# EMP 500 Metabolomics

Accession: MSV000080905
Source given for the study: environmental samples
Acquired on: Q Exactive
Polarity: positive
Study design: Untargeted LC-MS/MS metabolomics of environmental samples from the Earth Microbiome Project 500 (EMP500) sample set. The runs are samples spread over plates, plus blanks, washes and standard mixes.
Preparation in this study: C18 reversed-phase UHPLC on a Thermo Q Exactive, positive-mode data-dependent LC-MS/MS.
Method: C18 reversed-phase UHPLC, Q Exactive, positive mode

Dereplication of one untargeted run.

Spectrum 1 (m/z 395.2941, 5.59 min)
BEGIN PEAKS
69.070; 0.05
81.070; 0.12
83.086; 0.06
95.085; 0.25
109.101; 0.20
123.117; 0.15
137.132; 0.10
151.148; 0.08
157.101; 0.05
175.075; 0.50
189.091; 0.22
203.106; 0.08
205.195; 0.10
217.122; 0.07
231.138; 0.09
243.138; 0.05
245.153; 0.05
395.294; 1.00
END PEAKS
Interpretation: The ion is C27H39O2+. May be an in-source fragment. (p = 0.99).
Annotated peaks: m/z 395.294 precursor; m/z 245.153 C16H21O2+; m/z 243.138 C16H19O2+; m/z 231.138 C15H19O2+; m/z 217.122 C14H17O2+; m/z 205.195 C15H25+; m/z 203.106 C13H15O2+; m/z 189.091 C12H13O2+; m/z 175.075 C11H11O2+; m/z 157.101 C12H13+; m/z 151.148 C11H19+; m/z 137.132 C10H17+; m/z 123.117 C9H15+; m/z 109.101 C8H13+; m/z 95.085 C7H11+; m/z 83.086 C6H11+; m/z 81.070 C6H9+; m/z 69.070 C5H9+

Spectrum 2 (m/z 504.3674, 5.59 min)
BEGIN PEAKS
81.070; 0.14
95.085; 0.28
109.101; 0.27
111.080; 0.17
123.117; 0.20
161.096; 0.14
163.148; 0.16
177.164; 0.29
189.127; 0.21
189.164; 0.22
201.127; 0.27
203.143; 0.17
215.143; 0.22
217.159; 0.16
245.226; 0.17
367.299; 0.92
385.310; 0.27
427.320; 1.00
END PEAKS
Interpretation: Likely formula C30H46O5 ([M+NH4]+, ion C30H50NO5+). (p = 0.99).
Annotated peaks: m/z 427.320 C28H43O3+; m/z 385.310 C26H41O2+; m/z 367.299 C26H39O+; m/z 245.226 C18H29+; m/z 217.159 C15H21O+; m/z 215.143 C15H19O+; m/z 203.143 C14H19O+; m/z 201.127 C14H17O+; m/z 189.164 C14H21+; m/z 189.127 C13H17O+; m/z 177.164 C13H21+; m/z 163.148 C12H19+; m/z 161.096 C11H13O+; m/z 123.117 C9H15+; m/z 111.080 C7H11O+; m/z 109.101 C8H13+; m/z 95.085 C7H11+; m/z 81.070 C6H9+

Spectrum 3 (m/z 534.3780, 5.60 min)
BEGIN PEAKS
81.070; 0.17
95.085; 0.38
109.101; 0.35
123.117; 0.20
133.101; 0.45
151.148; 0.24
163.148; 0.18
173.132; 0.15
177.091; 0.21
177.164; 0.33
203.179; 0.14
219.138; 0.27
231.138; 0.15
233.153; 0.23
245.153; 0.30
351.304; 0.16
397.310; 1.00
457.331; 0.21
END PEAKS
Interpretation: Likely formula C31H48O6 ([M+NH4]+, ion C31H52NO6+). Class: Prenol lipids. (p = 0.99).
Annotated peaks: m/z 457.331 C29H45O4+; m/z 397.310 C27H41O2+; m/z 351.304 C26H39+; m/z 245.153 C16H21O2+; m/z 233.153 C15H21O2+; m/z 231.138 C15H19O2+; m/z 219.138 C14H19O2+; m/z 203.179 C15H23+; m/z 177.164 C13H21+; m/z 177.091 C11H13O2+; m/z 173.132 C13H17+; m/z 163.148 C12H19+; m/z 151.148 C11H19+; m/z 133.101 C10H13+; m/z 123.117 C9H15+; m/z 109.101 C8H13+; m/z 95.085 C7H11+; m/z 81.070 C6H9+

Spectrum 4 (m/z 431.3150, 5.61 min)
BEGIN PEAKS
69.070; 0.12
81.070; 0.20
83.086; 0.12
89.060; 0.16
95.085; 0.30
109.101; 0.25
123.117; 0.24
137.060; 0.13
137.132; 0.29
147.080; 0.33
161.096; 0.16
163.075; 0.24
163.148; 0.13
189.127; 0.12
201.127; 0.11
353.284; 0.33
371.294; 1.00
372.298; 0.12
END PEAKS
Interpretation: Likely formula C27H42O4 ([M+H]+, ion C27H43O4+). (p = 0.95).
Annotated peaks: m/z 371.294 C25H39O2+; m/z 353.284 C25H37O+; m/z 201.127 C14H17O+; m/z 189.127 C13H17O+; m/z 163.148 C12H19+; m/z 163.075 C10H11O2+; m/z 161.096 C11H13O+; m/z 147.080 C10H11O+; m/z 137.132 C10H17+; m/z 137.060 C8H9O2+; m/z 123.117 C9H15+; m/z 109.101 C8H13+; m/z 95.085 C7H11+; m/z 83.086 C6H11+; m/z 81.070 C6H9+; m/z 69.070 C5H9+
Structure candidates for C27H42O4 [M+H]+, most likely first: 7% CC(=O)OC1OC=C2C(O)CC3C(C)(CCC4C5(C)CCCC(C)(C)C5CCC34C)C21; 5% Flabelliferin B, CC(=O)OC1CC2C3(C)CCCC(C)(C)C3CCC2(C)C2CC(O)C(C(C)=O)=CC12C; 4% CC(=O)OC1CC2C3(C)CCCC(C)(C)C3CCC2(C)C2CC=C(C=O)C(CO)C12C; 84% something else

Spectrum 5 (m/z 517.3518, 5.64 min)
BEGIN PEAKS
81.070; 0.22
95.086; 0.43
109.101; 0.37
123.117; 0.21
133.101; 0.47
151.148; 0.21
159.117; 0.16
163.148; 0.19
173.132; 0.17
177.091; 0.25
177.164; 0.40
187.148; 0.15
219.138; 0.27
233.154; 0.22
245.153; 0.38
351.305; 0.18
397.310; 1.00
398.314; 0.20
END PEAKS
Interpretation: Likely formula C31H48O6 ([M+H]+, ion C31H49O6+). Class: Prenol lipids. (p = 0.96).
Annotated peaks: m/z 397.310 C27H41O2+; m/z 351.305 C26H39+; m/z 245.153 C16H21O2+; m/z 233.154 C15H21O2+; m/z 219.138 C14H19O2+; m/z 187.148 C14H19+; m/z 177.164 C13H21+; m/z 177.091 C11H13O2+; m/z 173.132 C13H17+; m/z 163.148 C12H19+; m/z 159.117 C12H15+; m/z 151.148 C11H19+; m/z 133.101 C10H13+; m/z 123.117 C9H15+; m/z 109.101 C8H13+; m/z 95.086 C7H11+; m/z 81.070 C6H9+

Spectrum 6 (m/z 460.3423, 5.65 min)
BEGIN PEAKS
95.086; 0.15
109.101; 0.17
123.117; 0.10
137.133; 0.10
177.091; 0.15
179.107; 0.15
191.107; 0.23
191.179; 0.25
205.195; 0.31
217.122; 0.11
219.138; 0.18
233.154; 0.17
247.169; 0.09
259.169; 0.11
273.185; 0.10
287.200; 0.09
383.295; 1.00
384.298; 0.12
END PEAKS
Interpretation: Likely formula C28H42O4 ([M+NH4]+, ion C28H46NO4+). (p = 0.99).
Annotated peaks: m/z 383.295 C26H39O2+; m/z 287.200 C19H27O2+; m/z 273.185 C18H25O2+; m/z 259.169 C17H23O2+; m/z 247.169 C16H23O2+; m/z 233.154 C15H21O2+; m/z 219.138 C14H19O2+; m/z 217.122 C14H17O2+; m/z 205.195 C15H25+; m/z 191.179 C14H23+; m/z 191.107 C12H15O2+; m/z 179.107 C11H15O2+; m/z 177.091 C11H13O2+; m/z 137.133 C10H17+; m/z 123.117 C9H15+; m/z 109.101 C8H13+; m/z 95.086 C7H11+

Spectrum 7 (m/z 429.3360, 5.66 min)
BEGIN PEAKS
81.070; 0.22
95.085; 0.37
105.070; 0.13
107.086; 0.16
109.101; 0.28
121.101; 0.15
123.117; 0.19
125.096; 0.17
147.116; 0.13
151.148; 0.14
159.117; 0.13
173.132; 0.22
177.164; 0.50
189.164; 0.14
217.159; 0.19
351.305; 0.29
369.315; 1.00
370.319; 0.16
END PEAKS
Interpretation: Level 3: related to the [M+H]+ ion of 2a-Acetoxy-3,22-stictandione, CC(=O)OC1CC2(C)C(CCC3(C)C2CCC2C4(C)CCC(C)(C)C(=O)C4CCC23C)C(C)(C)C1=O, with -C4H6O (-70.0419 Da). Ion C28H45O3+, neutral C28H44O3. The scaffold is a hypothesis.
Annotated peaks: m/z 369.315 C26H41O+; m/z 351.305 C26H39+; m/z 189.164 C14H21+; m/z 177.164 C13H21+; m/z 173.132 C13H17+; m/z 159.117 C12H15+; m/z 147.116 C11H15+; m/z 125.096 C8H13O+; m/z 123.117 C9H15+; m/z 121.101 C9H13+; m/z 109.101 C8H13+; m/z 107.086 C8H11+; m/z 105.070 C8H9+; m/z 95.085 C7H11+; m/z 81.070 C6H9+

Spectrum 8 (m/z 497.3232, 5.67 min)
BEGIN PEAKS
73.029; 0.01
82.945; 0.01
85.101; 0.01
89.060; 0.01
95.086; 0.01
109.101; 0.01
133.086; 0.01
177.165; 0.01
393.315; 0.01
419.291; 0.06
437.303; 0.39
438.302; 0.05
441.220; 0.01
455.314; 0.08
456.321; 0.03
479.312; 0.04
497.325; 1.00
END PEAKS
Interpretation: Likely formula C29H46O5 ([M+Na]+, ion C29H46NaO5+). (p = 0.94).
Annotated peaks: m/z 497.325 precursor; m/z 479.312 C29H44NaO4+; m/z 455.314 C27H44NaO4+; m/z 437.303 C27H42NaO3+; m/z 419.291 C27H40NaO2+

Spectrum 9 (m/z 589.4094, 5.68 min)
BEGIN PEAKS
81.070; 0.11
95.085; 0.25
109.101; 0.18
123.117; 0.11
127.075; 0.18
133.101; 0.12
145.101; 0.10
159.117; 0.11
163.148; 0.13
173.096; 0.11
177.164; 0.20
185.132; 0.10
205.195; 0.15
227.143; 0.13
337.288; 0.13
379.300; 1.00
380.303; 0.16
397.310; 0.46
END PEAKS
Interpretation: Likely formula C35H56O7 ([M+H]+, ion C35H57O7+). (p = 0.97).
Annotated peaks: m/z 397.310 C27H41O2+; m/z 379.300 C27H39O+; m/z 337.288 C25H37+; m/z 227.143 C16H19O+; m/z 205.195 C15H25+; m/z 185.132 C14H17+; m/z 177.164 C13H21+; m/z 173.096 C12H13O+; m/z 163.148 C12H19+; m/z 159.117 C12H15+; m/z 145.101 C11H13+; m/z 133.101 C10H13+; m/z 127.075 C7H11O2+; m/z 123.117 C9H15+; m/z 109.101 C8H13+; m/z 95.085 C7H11+; m/z 81.070 C6H9+

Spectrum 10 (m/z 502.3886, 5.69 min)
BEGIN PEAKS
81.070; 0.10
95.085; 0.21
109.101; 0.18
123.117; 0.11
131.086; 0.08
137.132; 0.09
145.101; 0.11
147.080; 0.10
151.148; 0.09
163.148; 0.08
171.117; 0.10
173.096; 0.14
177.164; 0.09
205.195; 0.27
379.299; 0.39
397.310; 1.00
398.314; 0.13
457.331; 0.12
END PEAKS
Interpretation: Likely formula C31H48O4 ([M+NH4]+, ion C31H52NO4+). (p = 0.99).
Annotated peaks: m/z 457.331 C29H45O4+; m/z 397.310 C27H41O2+; m/z 205.195 C15H25+; m/z 177.164 C13H21+; m/z 173.096 C12H13O+; m/z 171.117 C13H15+; m/z 163.148 C12H19+; m/z 151.148 C11H19+; m/z 147.080 C10H11O+; m/z 145.101 C11H13+; m/z 137.132 C10H17+; m/z 131.086 C10H11+; m/z 123.117 C9H15+; m/z 109.101 C8H13+; m/z 95.085 C7H11+; m/z 81.070 C6H9+

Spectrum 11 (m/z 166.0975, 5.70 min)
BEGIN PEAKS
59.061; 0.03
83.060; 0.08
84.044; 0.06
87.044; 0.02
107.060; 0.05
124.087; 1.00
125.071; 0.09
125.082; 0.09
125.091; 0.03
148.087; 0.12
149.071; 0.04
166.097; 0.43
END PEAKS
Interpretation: Likely formula C8H11N3O ([M+H]+, ion C8H12N3O+). (p = 0.89).
Annotated peaks: m/z 166.097 precursor; m/z 148.087 C8H10N3+; m/z 125.071 C6H9N2O+; m/z 124.087 C6H10N3+; m/z 107.060 C6H7N2+; m/z 84.044 C4H6NO+; m/z 83.060 C4H7N2+
Structure candidates for C8H11N3O [M+H]+, most likely first: 9% N-(2,5-dimethylpyrimidin-4-yl)acetamide, CC(=O)Nc1nc(C)ncc1C (in silico); 4% CC(=O)Nc1cnc(C)nc1C (in silico); 4% CC(=O)Nc1nc(C)cnc1C (in silico); 83% something else

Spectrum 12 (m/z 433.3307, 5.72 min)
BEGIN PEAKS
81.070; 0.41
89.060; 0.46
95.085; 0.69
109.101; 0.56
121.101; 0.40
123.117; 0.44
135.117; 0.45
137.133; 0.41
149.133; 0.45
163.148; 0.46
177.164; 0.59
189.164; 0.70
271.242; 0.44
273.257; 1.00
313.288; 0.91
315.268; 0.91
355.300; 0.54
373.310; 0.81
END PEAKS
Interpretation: The ion is C27H45O4+. (p = 0.99).
Annotated peaks: m/z 373.310 C25H41O2+; m/z 355.300 C25H39O+; m/z 315.268 C22H35O+; m/z 313.288 C23H37+; m/z 273.257 C20H33+; m/z 271.242 C20H31+; m/z 189.164 C14H21+; m/z 177.164 C13H21+; m/z 163.148 C12H19+; m/z 149.133 C11H17+; m/z 137.133 C10H17+; m/z 135.117 C10H15+; m/z 123.117 C9H15+; m/z 121.101 C9H13+; m/z 109.101 C8H13+; m/z 95.085 C7H11+; m/z 81.070 C6H9+
